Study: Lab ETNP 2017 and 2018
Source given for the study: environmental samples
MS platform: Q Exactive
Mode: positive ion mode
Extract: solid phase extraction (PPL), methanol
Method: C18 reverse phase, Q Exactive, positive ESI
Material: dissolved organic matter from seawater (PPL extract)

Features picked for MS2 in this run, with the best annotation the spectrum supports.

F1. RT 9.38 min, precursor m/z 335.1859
107.086; 47 C8H11+ | 119.086; 41 C9H11+ | 121.102; 39 C9H13+ | 145.101; 43 C11H13+ | 159.117; 39 C12H15+ | 187.112; 42 C13H15O+
197.133; 39 C15H17+ | 229.123; 40 C15H17O2+ | 243.138; 53 C16H19O2+ (C3H8O3 lost) | 257.154; 49 C17H21O2+ (C2H6O3 lost) | 275.165; 58 C17H23O3+ (C2H4O2 lost) | 303.160; 63 C18H23O4+ (CH4O lost)
317.175; 46 C19H25O4+ (H2O lost) | 335.185; 100 C19H27O5+ precursor
Interpretation: Ion formula C19H27O5+; adduct and structure open.

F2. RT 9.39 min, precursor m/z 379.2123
93.070; 41 C7H9+ | 119.086; 45 C9H11+ | 133.101; 40 C10H13+ | 157.101; 56 C12H13+ | 171.117; 45 C13H15+ | 199.112; 44 C14H15O+
269.154; 53 C18H21O2+ | 273.185; 41 C18H25O2+ | 283.170; 43 C19H23O2+ (C2H8O4 lost) | 301.180; 71 C19H25O3+ (C2H6O3 lost) | 319.192; 43 C19H27O4+ (C2H4O2 lost) | 329.175; 51 C20H25O4+ (CH6O2 lost)
347.186; 100 C20H27O5+ (CH4O lost) | 379.211; 73 C21H31O6+ precursor
Interpretation: Ion formula C21H31O6+; adduct and structure open.

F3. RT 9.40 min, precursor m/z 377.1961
107.086; 16 C8H11+ | 157.101; 16 C12H13+ | 239.144; 15 C17H19O+ | 257.154; 15 C17H21O2+ | 267.138; 21 C18H19O2+ | 271.167; 14
285.149; 20 C18H21O3+ (C3H8O3 lost) | 299.165; 25 C19H23O3+ (C2H6O3 lost) | 317.175; 14 C19H25O4+ (C2H4O2 lost) | 327.160; 17 C20H23O4+ (CH6O2 lost) | 345.133; 18 | 345.171; 21 C20H25O5+ (CH4O lost)
359.185; 15 C21H27O5+ (H2O lost) | 377.195; 100 C21H29O6+ precursor
Interpretation: Ion formula C21H29O6+; adduct and structure open. Class: Prenol lipids.

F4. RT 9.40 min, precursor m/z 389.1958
95.086; 10 C7H11+ | 105.070; 10 C8H9+ | 109.065; 10 C7H9O+ | 119.086; 12 C9H11+ | 133.102; 12 C10H13+ | 157.101; 10 C12H13+
161.097; 9 C11H13O+ | 269.153; 10 C18H21O2+ | 283.170; 10 C19H23O2+ | 297.149; 11 C19H21O3+ (C3H8O3 lost) | 311.165; 11 C20H23O3+ (C2H6O3 lost) | 357.170; 15 C21H25O5+ (CH4O lost)
371.186; 14 C22H27O5+ (H2O lost) | 389.195; 100 C22H29O6+ precursor
Interpretation: Ion formula C22H29O6+; adduct and structure open.

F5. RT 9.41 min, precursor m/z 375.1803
107.086; 12 C8H11+ | 109.065; 12 C7H9O+ | 119.086; 13 C9H11+ | 121.101; 12 C9H13+ | 145.101; 12 C11H13+ | 199.112; 12 C14H15O+
209.133; 12 C16H17+ | 237.129; 12 C17H17O+ | 297.149; 17 C19H21O3+ (C2H6O3 lost) | 297.185; 12 C20H25O2+ (CH2O4 lost) | 315.160; 13 C19H23O4+ (C2H4O2 lost) | 343.154; 16 C20H23O5+ (CH4O lost)
357.207; 16 | 375.179; 100 C21H27O6+ precursor
Interpretation: Ion formula C21H27O6+; adduct and structure open.
